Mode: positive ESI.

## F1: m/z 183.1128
strong (>30%): 127.1230 [C7H15N2+ loss of C2O2] 155.1178 [C8H15N2O+ loss of CO]
medium (5-30%): 70.0657 [C4H8N+] 84.0813 [C5H10N+ loss of C4H5NO2] 86.0969 [C5H12N+ loss of C4H3NO2] 98.0968 [C6H12N+ loss of C3H3NO2] 99.0556 [C4H7N2O+ loss of C5H8O] 138.1277 155.1541 183.1130 [C9H15N2O2+ precursor]
weak (<5%): 69.0705 [C5H9+] 72.0450 74.0970 112.0634
-> Composition C9H15N2O2+; not identified further. Likely class: Carboxylic acids and derivatives. Confidence 0.97. Retention 2.1 min.
Chance of each structure for C9H14N2O2 [M+H]+: Cyclo(dehydroala-Leu), C=C1NC(=O)C(CC(C)C)NC1=O (22%); Cyclo-(dehydroAla-Ile), C=C1NC(=O)C(C(C)CC)NC1=O (4%); other (74%)

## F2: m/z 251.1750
strong (>30%): 86.0969 [C5H12N+] 121.0650 [C8H9O+]
medium (5-30%): 70.0658 [C4H8N+] 138.0913 [C8H12NO+]
weak (<5%): 211.1437 [C11H19N2O2+ loss of C3H4] 248.1270 251.1747 [C14H23N2O2+ precursor]
-> Ion C14H23N2O2+, likely [M+H]+ of C14H22N2O2; structure open. Likely class: Carboxylic acids and derivatives. Confidence 1.00. Retention 2.2 min.

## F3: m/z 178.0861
strong (>30%): 160.0756 [C10H10NO+ loss of H2O]
medium (5-30%): 118.0655 [C8H8N+ loss of C2H4O2] 132.0445 [C8H6NO+ loss of C2H6O] 132.0808 [C9H10N+ loss of CH2O2] 178.0860 [C10H12NO2+ precursor]
weak (<5%): 88.0220 142.0652 [C10H8N+ loss of 2 H2O]
-> Ion C10H12NO2+, likely [M+H]+ of C10H11NO2; structure open. Confidence 0.90. Retention 2.2 min.
Chance of each structure for C10H11NO2 [M+H]+: 3-(2-hydroxyethyl)-1,3-dihydroindol-2-one, O=C1Nc2ccccc2C1CCO (9%); 3-hydroxy-1,3,4,5-tetrahydro-1-benzazepin-2-one, O=C1Nc2ccccc2CCC1O (8%); 3a-Hydroxyfuroindoline, OC12CCOC1Nc1ccccc12 (4%); CC1c2ccccc2NC(=O)C1O (in silico) (3%); other (76%)

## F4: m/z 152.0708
strong (>30%): 134.0602 [C8H8NO+ loss of H2O] 152.0707 [C8H10NO2+ precursor]
medium (5-30%): 79.0546 [C6H7+ loss of C2H3NO2] 106.0655 [C7H8N+ loss of CH2O2] 110.0605 [C6H8NO+ loss of C2H2O]
weak (<5%): 82.0656 83.0496
-> Ion C8H10NO2+, likely [M+H]+ of C8H9NO2; structure open. Confidence 0.81. Retention 2.2 min.

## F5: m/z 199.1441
strong (>30%): 72.0814 [C4H10N+] 126.1278 [C8H16N+ loss of C2H3NO2] 199.1439 [C10H19N2O2+ precursor]
medium (5-30%): 74.0970 [C4H12N+] 100.0761 [C5H10NO+ loss of C5H9NO] 154.1226 [C9H16NO+ loss of CH3NO] 171.1491 [C9H19N2O+ loss of CO] 181.0760
weak (<5%): 55.0549 [C4H7+]
-> Composition C10H19N2O2+; not identified further. Likely class: Carboxylic acids and derivatives. Confidence 1.00. Retention 2.2 min.

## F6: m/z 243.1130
strong (>30%): 195.0917 [C13H11N2+ loss of CH4O2]
medium (5-30%): 70.0657 [C4H8N+] 201.1231 215.1178 [C13H15N2O+ loss of CO] 225.1025 [C14H13N2O+ loss of H2O] 243.1129 [C14H15N2O2+ precursor]
weak (<5%): 86.0967 173.1279 201.0228
-> Composition C14H15N2O2+; not identified further. Confidence 1.00. Retention 2.3 min.

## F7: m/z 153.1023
strong (>30%): 69.0454 [C3H5N2+ loss of C5H8O] 153.1022 [C8H13N2O+ precursor]
medium (5-30%): 82.9335 97.0400 [C4H5N2O+ loss of C4H8] 124.0633 [C6H8N2O+•]
weak (<5%): 62.9002 69.0705 [C5H9+ loss of C3H4N2O] 70.9424 85.0400 [C3H5N2O+ loss of C5H8] 93.0339 [C6H5O+ loss of C2H8N2] 97.0651 [C6H9O+ loss of C2H4N2] 97.0765 [C5H9N2+ loss of C3H4O] 107.0611 [C6H7N2+ loss of C2H6O] 107.0860 110.8655 111.0443 111.0555 [C5H7N2O+ loss of C3H6] 111.0814 [C7H11O+ loss of CH2N2] 111.0910 [C6H11N2+ loss of C2H2O] 118.9544 123.0551 [C6H7N2O+ loss of C2H6] 125.0602 125.0709 [C6H9N2O+ loss of C2H4] 125.0963 135.0914 [C8H11N2+ loss of H2O] 141.9698
-> Composition C8H13N2O+; not identified further. Confidence 0.99. Retention 2.3 min.

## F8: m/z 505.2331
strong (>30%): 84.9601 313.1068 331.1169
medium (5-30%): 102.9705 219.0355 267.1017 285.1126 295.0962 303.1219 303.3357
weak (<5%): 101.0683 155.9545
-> No annotation. Retention 2.3 min.

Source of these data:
Sample origin: Bacillus subtilis
Acquired on: Q Exactive HF
Preparation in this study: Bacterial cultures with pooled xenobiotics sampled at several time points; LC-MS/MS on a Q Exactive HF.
Time: time point 7
Method: Q Exactive HF
Project: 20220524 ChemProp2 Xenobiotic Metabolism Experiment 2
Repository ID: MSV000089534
